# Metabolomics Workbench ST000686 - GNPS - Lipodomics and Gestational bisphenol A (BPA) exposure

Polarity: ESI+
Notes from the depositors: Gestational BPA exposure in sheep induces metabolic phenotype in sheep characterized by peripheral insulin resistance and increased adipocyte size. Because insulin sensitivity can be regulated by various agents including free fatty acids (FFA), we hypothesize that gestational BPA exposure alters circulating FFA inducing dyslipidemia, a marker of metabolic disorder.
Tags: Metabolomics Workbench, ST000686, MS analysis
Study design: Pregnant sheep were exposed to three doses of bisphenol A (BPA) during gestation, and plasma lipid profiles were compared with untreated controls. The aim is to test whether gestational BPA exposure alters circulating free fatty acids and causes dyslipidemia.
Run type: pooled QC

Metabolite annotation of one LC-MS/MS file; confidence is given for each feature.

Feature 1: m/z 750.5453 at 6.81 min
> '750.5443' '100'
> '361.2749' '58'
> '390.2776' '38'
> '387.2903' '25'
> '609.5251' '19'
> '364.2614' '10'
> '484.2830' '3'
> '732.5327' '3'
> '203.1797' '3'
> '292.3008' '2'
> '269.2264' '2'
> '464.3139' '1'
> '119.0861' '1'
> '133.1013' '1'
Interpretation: Likely formula C43H76NO7P ([M+H]+, ion C43H77NO7P+). Likely class: Glycerophospholipids.
Assigned peaks: m/z 203.1797 C15H23+; m/z 292.3008 C20H38N+; m/z 361.2749 C23H37O3+; m/z 387.2903 C25H39O3+; m/z 484.2830 C25H43NO6P+; m/z 609.5251 C41H69O3+; m/z 732.5327 C43H75NO6P+; m/z 750.5443 precursor

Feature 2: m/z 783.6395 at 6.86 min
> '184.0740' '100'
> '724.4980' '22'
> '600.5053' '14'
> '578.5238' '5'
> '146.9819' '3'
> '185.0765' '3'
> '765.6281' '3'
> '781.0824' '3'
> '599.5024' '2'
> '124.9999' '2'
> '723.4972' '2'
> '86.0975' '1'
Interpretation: Likely formula C45H87N2O6P ([M+H]+, ion C45H88N2O6P+). Likely class: Sphingolipids.
Assigned peaks: m/z 184.0740 C5H15NO4P+; m/z 578.5238 C33H73NO4P+

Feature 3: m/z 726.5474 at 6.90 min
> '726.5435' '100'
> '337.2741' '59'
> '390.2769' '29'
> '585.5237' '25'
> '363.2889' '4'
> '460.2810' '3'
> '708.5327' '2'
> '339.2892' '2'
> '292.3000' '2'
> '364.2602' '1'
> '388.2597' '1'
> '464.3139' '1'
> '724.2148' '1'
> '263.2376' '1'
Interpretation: [M+H]+ of PE O-36:4, C41H76NO7P.
Assigned peaks: m/z 337.2741 C21H37O3+; m/z 363.2889 C23H39O3+; m/z 460.2810 C23H43NO6P+; m/z 585.5237 C39H69O3+; m/z 726.5435 precursor

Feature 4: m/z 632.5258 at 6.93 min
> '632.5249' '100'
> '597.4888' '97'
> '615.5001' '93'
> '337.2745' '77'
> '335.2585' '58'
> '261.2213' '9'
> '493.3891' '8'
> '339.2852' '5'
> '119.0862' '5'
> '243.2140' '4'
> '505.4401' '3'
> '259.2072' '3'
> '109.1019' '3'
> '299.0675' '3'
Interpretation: Fragments are those of a diacylglycerol. Mass fits DG 18:2_18:3, C39H66O5, as [M+NH4]+.
Assigned peaks: m/z 119.0862 C9H11+; m/z 261.2213 C18H29O+; m/z 335.2585 C21H35O3+; m/z 337.2745 C21H37O3+; m/z 493.3891 C30H53O5+; m/z 597.4888 C39H65O4+; m/z 615.5001 C39H67O5+; m/z 632.5249 precursor

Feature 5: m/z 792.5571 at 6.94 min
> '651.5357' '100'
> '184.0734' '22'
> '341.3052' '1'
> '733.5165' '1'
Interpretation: Composition C45H79NO8P+; not identified further. Likely class: Glycerophospholipids.
Assigned peaks: m/z 184.0734 C5H15NO4P+; m/z 651.5357 C43H71O4+

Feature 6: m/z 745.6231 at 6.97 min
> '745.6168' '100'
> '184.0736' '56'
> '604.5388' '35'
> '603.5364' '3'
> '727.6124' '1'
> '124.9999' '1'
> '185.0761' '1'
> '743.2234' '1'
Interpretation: sphingomyelin; SM 37:1;O2; C42H85N2O6P; [M+H]+.
Assigned peaks: m/z 184.0736 C5H15NO4P+; m/z 745.6168 precursor

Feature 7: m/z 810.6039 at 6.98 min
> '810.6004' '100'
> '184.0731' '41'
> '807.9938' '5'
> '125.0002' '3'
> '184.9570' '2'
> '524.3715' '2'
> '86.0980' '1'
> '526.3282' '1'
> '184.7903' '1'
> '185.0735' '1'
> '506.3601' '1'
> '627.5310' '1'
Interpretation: Level 3: PC 38:4 | C46H84NO8P | [M+H]+. Sum composition; the individual chains are not resolved.
Assigned peaks: m/z 125.0002 C2H6O4P+; m/z 184.0731 C5H15NO4P+; m/z 524.3715 C26H55NO7P+; m/z 810.6004 precursor

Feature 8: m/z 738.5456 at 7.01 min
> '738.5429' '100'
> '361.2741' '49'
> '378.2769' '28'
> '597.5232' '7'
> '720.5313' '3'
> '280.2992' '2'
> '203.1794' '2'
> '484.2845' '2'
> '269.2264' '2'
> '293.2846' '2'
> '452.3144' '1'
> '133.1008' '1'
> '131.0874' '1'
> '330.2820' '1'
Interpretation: Likely formula C42H76NO7P ([M+H]+, ion C42H77NO7P+). Likely class: Glycerophospholipids.
Assigned peaks: m/z 203.1794 C15H23+; m/z 280.2992 C19H38N+; m/z 361.2741 C23H37O3+; m/z 484.2845 C25H43NO6P+; m/z 597.5232 C40H69O3+; m/z 720.5313 C42H75NO6P+; m/z 738.5429 precursor

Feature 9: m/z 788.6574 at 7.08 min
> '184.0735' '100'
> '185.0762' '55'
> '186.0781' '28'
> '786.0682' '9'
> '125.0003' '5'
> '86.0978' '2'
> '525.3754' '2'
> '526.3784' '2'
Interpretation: ether phosphatidylcholine; PC O-37:1; C45H90NO7P; [M+H]+. Only the total of carbons and double bonds is known.
Assigned peaks: m/z 125.0003 C2H6O4P+; m/z 184.0735 C5H15NO4P+

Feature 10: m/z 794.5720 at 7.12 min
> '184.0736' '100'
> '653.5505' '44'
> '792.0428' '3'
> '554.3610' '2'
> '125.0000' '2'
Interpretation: Composition C45H81NO8P+; not identified further. Likely class: Glycerophospholipids.
Assigned peaks: m/z 184.0736 C5H15NO4P+; m/z 653.5505 C43H73O4+

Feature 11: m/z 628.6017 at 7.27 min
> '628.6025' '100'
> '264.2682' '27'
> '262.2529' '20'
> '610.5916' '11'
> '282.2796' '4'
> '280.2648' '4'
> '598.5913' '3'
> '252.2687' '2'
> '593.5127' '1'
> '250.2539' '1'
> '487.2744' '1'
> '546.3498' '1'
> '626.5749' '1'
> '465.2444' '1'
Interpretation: [M+H-H2O]+ of Cer 42:3;O2, C42H79NO3 (rule-based lipid annotation).
Assigned peaks: m/z 250.2539 C17H32N+; m/z 252.2687 C17H34N+; m/z 262.2529 C18H32N+; m/z 264.2682 C18H34N+; m/z 280.2648 C18H34NO+; m/z 282.2796 C18H36NO+; m/z 598.5913 C41H76NO+; m/z 610.5916 C42H76NO+; m/z 628.6025 precursor

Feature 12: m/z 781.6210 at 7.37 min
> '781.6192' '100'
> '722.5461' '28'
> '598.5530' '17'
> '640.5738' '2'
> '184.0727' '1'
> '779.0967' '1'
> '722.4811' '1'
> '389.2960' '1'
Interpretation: Likely formula C43H87N2O6P ([M+Na]+, ion C43H87N2NaO6P+). Likely class: Sphingolipids.
Assigned peaks: m/z 640.5738 C37H80NNaO3P+; m/z 722.5461 C40H78NNaO6P+; m/z 781.6192 precursor

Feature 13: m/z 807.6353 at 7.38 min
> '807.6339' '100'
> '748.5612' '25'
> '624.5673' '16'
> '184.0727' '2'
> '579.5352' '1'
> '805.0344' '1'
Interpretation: [M+Na]+ of SM 40:2;O2, C45H89N2O6P.
Assigned peaks: m/z 748.5612 C42H80NNaO6P+; m/z 807.6339 precursor

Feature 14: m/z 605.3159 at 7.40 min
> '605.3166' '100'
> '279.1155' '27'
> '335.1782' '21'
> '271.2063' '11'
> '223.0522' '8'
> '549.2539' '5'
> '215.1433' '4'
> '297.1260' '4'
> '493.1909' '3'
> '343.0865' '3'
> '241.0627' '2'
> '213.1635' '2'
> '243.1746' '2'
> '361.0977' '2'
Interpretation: Formula C33H50O6P2, ion [M+H]+. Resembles Bis (2,4-di-tert-butylphenyl) pentaerythritol diphosphite (C(C)(C)(C)c1cc(C(C)(C)C)ccc1OP1OCC2(CO1)COP(Oc1ccc(C(C)(C)C)cc1C(C)(C)C)OC2) but not peak for peak; possibly an isomer.
Assigned peaks: m/z 213.1635 C16H21+; m/z 215.1433 C15H19O+; m/z 223.0522 C11H12O3P+; m/z 243.1746 C17H23O+; m/z 271.2063 C19H27O+; m/z 335.1782 C19H28O3P+; m/z 605.3166 precursor

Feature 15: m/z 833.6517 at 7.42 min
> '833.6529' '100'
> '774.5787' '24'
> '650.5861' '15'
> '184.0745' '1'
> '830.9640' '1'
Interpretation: [M+Na]+ of SM 42:3;O2, C47H91N2O6P.
Assigned peaks: m/z 774.5787 C44H82NNaO6P+; m/z 833.6529 precursor

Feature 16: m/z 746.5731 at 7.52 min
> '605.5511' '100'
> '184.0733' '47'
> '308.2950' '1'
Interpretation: Composition C41H81NO8P+; not identified further. Likely class: Glycerophospholipids.
Assigned peaks: m/z 184.0733 C5H15NO4P+; m/z 605.5511 C39H73O4+

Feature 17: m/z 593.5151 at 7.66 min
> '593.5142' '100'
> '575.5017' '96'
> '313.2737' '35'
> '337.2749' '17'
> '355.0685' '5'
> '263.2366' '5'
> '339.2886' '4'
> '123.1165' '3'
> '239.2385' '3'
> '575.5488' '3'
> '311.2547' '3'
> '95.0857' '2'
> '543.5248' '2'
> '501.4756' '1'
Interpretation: Likely formula C37H68O5 ([M+H]+, ion C37H69O5+). Likely class: Glycerolipids.
Assigned peaks: m/z 263.2366 C18H31O+; m/z 313.2737 C19H37O3+; m/z 337.2749 C21H37O3+; m/z 339.2886 C21H39O3+; m/z 575.5017 C37H67O4+; m/z 593.5142 precursor

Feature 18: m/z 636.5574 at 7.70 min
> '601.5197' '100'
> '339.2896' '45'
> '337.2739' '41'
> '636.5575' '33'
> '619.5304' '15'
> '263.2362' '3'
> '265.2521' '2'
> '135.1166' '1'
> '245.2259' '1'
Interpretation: DG 18:1_18:2, C39H70O5, [M+NH4]+; diacylglycerol by its class-specific fragments.
Assigned peaks: m/z 337.2739 C21H37O3+; m/z 339.2896 C21H39O3+; m/z 601.5197 C39H69O4+; m/z 619.5304 C39H71O5+; m/z 636.5575 precursor

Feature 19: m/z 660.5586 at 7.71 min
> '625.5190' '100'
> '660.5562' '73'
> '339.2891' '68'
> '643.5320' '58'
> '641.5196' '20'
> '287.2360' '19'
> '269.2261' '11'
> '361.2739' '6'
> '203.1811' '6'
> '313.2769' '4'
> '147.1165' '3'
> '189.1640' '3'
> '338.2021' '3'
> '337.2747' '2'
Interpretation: Lipid: DG 18:1_20:4 (C41H70O5, [M+NH4]+). Chain lengths come from the fragments; sn-positions and double-bond positions are open.
Assigned peaks: m/z 269.2261 C20H29+; m/z 287.2360 C20H31O+; m/z 339.2891 C21H39O3+; m/z 361.2739 C23H37O3+; m/z 625.5190 C41H69O4+; m/z 643.5320 C41H71O5+; m/z 660.5562 precursor

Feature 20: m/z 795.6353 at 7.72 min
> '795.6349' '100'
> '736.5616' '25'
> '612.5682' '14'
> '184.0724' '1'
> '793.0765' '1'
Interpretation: Likely formula C44H89N2O6P ([M+Na]+, ion C44H89N2NaO6P+). Likely class: Sphingolipids.
Assigned peaks: m/z 736.5616 C41H80NNaO6P+; m/z 795.6349 precursor

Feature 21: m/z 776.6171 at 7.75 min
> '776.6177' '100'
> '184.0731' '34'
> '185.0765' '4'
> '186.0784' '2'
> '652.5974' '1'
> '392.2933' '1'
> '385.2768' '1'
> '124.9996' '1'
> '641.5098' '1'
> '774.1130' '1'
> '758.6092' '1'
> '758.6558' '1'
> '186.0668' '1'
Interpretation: [M+H]+ of PC 35:0, C43H86NO8P (rule-based lipid annotation).
Assigned peaks: m/z 184.0731 C5H15NO4P+; m/z 776.6177 precursor

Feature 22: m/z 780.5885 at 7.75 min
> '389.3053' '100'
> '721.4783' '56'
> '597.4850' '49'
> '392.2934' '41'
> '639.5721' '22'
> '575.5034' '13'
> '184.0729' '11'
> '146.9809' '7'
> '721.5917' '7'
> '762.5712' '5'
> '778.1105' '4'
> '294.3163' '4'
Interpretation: Composition C45H83NO7P+; not identified further. Likely class: Glycerophospholipids.
Assigned peaks: m/z 184.0729 C5H15NO4P+; m/z 389.3053 C25H41O3+; m/z 575.5034 C37H67O4+; m/z 639.5721 C43H75O3+; m/z 721.5917 C44H82O5P+

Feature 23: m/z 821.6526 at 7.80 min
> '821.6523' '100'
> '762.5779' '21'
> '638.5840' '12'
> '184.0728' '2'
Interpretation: Likely formula C46H91N2O6P ([M+Na]+, ion C46H91N2NaO6P+). Likely class: Sphingolipids.
Assigned peaks: m/z 762.5779 C43H82NNaO6P+; m/z 821.6523 precursor

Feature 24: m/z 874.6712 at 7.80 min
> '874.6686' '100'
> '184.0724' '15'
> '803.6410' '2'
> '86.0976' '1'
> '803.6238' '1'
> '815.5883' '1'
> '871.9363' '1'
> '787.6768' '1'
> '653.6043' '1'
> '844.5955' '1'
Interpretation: [M+H]+ of PC O-44:7, C52H92NO7P.
Assigned peaks: m/z 86.0976 C5H12N+; m/z 184.0724 C5H15NO4P+; m/z 874.6686 precursor

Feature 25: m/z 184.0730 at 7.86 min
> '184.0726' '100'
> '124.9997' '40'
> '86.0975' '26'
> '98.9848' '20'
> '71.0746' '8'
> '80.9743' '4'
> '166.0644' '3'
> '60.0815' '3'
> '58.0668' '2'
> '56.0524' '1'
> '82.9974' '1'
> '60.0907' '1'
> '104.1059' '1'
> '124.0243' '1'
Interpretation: Composition C5H15NO4P+; not identified further.
Assigned peaks: m/z 60.0815 C3H10N+; m/z 80.9743 H2O3P+; m/z 86.0975 C5H12N+; m/z 98.9848 H4O4P+; m/z 124.9997 C2H6O4P+; m/z 184.0726 precursor

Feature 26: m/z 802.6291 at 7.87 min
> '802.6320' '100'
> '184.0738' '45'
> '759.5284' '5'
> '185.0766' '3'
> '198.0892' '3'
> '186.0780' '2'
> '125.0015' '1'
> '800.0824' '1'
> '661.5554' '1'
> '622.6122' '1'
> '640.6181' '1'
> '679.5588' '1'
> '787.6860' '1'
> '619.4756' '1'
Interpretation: Lipid: PC 37:1 (C45H88NO8P, [M+H]+).
Assigned peaks: m/z 184.0738 C5H15NO4P+; m/z 198.0892 C6H17NO4P+; m/z 802.6320 precursor

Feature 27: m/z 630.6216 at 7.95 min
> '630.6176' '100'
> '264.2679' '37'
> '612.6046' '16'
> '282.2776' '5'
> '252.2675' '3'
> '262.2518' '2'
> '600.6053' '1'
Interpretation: Composition C42H80NO2+; not identified further. Likely class: Sphingolipids.
Assigned peaks: m/z 252.2675 C17H34N+; m/z 262.2518 C18H32N+; m/z 264.2679 C18H34N+; m/z 282.2776 C18H36NO+; m/z 612.6046 C42H78NO+; m/z 630.6176 precursor

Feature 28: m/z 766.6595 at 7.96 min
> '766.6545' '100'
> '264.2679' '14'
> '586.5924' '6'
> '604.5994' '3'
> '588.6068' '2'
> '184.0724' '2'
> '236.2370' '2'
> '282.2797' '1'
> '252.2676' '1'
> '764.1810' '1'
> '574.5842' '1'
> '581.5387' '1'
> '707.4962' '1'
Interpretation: Likely formula C46H89NO8 ([M+H-H2O]+, ion C46H88NO7+).
Assigned peaks: m/z 184.0724 C9H12O4+•; m/z 236.2370 C16H30N+; m/z 252.2676 C17H34N+; m/z 264.2679 C18H34N+; m/z 282.2797 C18H36NO+; m/z 586.5924 C40H76NO+; m/z 588.6068 C40H78NO+; m/z 604.5994 C40H78NO2+; m/z 766.6545 precursor

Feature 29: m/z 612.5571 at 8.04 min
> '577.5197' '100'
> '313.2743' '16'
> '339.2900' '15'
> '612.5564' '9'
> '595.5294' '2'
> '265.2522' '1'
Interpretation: Likely formula C37H70O5 ([M+NH4]+, ion C37H74NO5+). Likely class: Glycerolipids.
Assigned peaks: m/z 313.2743 C19H37O3+; m/z 339.2900 C21H39O3+; m/z 577.5197 C37H69O4+; m/z 612.5564 precursor

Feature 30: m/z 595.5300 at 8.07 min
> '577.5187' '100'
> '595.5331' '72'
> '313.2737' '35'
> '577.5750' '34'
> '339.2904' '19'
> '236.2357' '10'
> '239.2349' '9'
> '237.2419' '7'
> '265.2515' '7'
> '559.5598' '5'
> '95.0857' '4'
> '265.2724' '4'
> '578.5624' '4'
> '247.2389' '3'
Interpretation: Likely formula C37H70O5 ([M+H]+, ion C37H71O5+). Likely class: Glycerolipids.
Assigned peaks: m/z 95.0857 C7H11+; m/z 265.2515 C18H33O+; m/z 313.2737 C19H37O3+; m/z 339.2904 C21H39O3+; m/z 577.5187 C37H69O4+; m/z 595.5331 precursor

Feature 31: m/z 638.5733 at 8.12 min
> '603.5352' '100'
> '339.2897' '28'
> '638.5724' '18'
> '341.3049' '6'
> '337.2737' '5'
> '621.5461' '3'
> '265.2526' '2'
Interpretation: diacylglycerol; DG 18:1_18:1; C39H72O5; [M+NH4]+.
Assigned peaks: m/z 337.2737 C21H37O3+; m/z 339.2897 C21H39O3+; m/z 341.3049 C21H41O3+; m/z 603.5352 C39H71O4+; m/z 638.5724 precursor

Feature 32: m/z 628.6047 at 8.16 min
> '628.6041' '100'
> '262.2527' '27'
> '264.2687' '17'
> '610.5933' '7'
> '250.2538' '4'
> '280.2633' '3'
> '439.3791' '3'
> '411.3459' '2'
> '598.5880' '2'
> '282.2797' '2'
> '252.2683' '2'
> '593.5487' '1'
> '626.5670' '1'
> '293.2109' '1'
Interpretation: Composition C42H78NO2+; not identified further.
Assigned peaks: m/z 250.2538 C17H32N+; m/z 252.2683 C17H34N+; m/z 262.2527 C18H32N+; m/z 264.2687 C18H34N+; m/z 280.2633 C18H34NO+; m/z 282.2797 C18H36NO+; m/z 610.5933 C42H76NO+; m/z 628.6041 precursor

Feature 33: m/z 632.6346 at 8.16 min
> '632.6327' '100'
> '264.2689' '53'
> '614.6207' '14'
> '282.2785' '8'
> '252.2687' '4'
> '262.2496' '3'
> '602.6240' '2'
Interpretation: Level 3: Cer 18:1;O2/24:0 | C42H83NO3 | [M+H-H2O]+.
Assigned peaks: m/z 252.2687 C17H34N+; m/z 264.2689 C18H34N+; m/z 282.2785 C18H36NO+; m/z 602.6240 C41H80NO+; m/z 614.6207 C42H80NO+; m/z 632.6327 precursor
